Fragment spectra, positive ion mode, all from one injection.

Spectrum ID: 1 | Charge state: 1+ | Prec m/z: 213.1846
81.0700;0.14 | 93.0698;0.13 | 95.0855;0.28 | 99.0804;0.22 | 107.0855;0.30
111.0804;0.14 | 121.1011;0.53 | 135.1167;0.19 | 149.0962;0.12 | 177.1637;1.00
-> Ion formula C13H25O2+; adduct and structure open. Confidence 1.00. Retention 190 s.
Assigned peaks: 81.0700 C6H9+; 93.0698 C7H9+; 95.0855 C7H11+; 99.0804 C6H11O+; 107.0855 C8H11+; 111.0804 C7H11O+; 135.1167 C10H15+; 177.1637 C13H21+

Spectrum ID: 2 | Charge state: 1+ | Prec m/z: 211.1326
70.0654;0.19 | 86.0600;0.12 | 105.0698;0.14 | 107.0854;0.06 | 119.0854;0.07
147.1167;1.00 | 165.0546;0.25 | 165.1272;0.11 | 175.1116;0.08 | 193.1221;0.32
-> The ion is best explained as C12H19O3+. Retention 193 s.
Assigned peaks: 105.0698 C8H9+; 107.0854 C8H11+; 119.0854 C9H11+; 147.1167 C11H15+; 165.1272 C11H17O+; 175.1116 C12H15O+; 193.1221 C12H17O2+

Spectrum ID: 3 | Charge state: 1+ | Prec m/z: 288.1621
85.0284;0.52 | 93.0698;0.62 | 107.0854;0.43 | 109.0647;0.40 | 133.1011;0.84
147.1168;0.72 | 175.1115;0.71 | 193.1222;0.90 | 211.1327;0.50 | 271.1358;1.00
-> Formula only (level 4): ion C14H26NO3S+; adduct uncertain. Retention 190 s.
Assigned peaks: 85.0284 C4H5O2+; 93.0698 C7H9+; 107.0854 C8H11+; 109.0647 C7H9O+; 133.1011 C10H13+; 147.1168 C11H15+; 175.1115 C12H15O+; 193.1222 C12H17O2+; 211.1327 C12H19O3+; 271.1358 C14H23O3S+

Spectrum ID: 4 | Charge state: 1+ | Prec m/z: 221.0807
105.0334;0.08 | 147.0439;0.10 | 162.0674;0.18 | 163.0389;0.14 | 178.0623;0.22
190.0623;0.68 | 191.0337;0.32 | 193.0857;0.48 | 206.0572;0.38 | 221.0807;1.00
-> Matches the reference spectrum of 3,4,5-Trimethoxycinnamic acid. Formula C12H14O5, ion [M+H-H2O]+, structure COc1cc(C=CC(=O)O)cc(OC)c1OC. Class: Phenylpropanoids and polyketides > Cinnamic acids and derivatives. Retention 186 s.
Assigned peaks: 147.0439 C9H7O2+ coumaroyl acylium; 162.0674 C10H10O2+•; 163.0389 C9H7O3+ caffeoyl acylium; 178.0623 C10H10O3+•; 190.0623 C11H10O3+•; 191.0337 C10H7O4+; 193.0857 C11H13O3+; 206.0572 C11H10O4+•; 221.0807 precursor

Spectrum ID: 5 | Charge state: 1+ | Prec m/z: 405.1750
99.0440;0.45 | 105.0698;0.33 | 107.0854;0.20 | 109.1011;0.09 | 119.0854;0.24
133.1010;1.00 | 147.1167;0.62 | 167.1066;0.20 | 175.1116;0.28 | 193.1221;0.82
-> C18H29O10+; most likely C18H28O10 as [M+H]+. No structure assigned. Confidence 0.88. Retention 184 s.
Assigned peaks: 99.0440 C5H7O2+; 105.0698 C8H9+; 107.0854 C8H11+; 109.1011 C8H13+; 119.0854 C9H11+; 133.1010 C10H13+; 147.1167 C11H15+; 167.1066 C10H15O2+; 175.1116 C12H15O+; 193.1221 C12H17O2+

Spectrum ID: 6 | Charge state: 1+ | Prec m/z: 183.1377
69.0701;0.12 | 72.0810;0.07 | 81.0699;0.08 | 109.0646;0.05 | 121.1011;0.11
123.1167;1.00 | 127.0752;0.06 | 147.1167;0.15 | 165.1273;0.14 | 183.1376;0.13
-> C11H19O2+; most likely C11H18O2 as [M+H]+. No structure assigned. Confidence 0.79. Retention 191 s.
Ranked candidates for C11H18O2 [M+H]+: CC1(C)CCCC2(C)OC(=O)CC12, p=0.09; 6-(3-hexenyl)tetrahydro-2H-pyran-2-one, CCC=CCCC1CCCC(=O)O1, p=0.07; not listed, p=0.84
Assigned peaks: 69.0701 C5H9+; 81.0699 C6H9+; 109.0646 C7H9O+; 121.1011 C9H13+; 123.1167 C9H15+; 127.0752 C7H11O2+; 147.1167 C11H15+; 165.1273 C11H17O+; 183.1376 precursor

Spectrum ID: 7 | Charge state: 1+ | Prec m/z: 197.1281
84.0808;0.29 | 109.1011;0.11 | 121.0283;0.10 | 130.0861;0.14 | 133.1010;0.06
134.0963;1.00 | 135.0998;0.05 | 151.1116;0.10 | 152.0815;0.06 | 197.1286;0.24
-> Ion formula C10H17N2O2+; adduct and structure open. Likely class: Carboxylic acids and derivatives. Confidence 1.00. Retention 185 s.
Assigned peaks: 84.0808 C5H10N+; 109.1011 C8H13+; 130.0861 C6H12NO2+; 134.0963 C9H12N+; 197.1286 precursor

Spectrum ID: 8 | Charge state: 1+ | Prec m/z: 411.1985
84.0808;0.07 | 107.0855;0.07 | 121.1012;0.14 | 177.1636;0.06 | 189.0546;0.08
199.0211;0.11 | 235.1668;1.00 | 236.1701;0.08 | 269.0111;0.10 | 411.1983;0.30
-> C19H32NaO8+; most likely C19H32O8 as [M+Na]+. No structure assigned. Confidence 0.94. Retention 189 s.
Assigned peaks: 107.0855 C8H11+; 121.1012 C9H13+; 177.1636 C13H21+; 189.0546 C11H9O3+; 199.0211 C6H8NaO6+; 235.1668 C13H24NaO2+; 411.1983 precursor

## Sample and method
Organism or sample type: Homo sapiens
Acquired on: Q Exactive
Method: C18 RP-UHPLC, positive mode, Q Exactive
Clinical group: type 1 diabetes, overweight
Material: urine
Project: IIN - Seed Urine Data
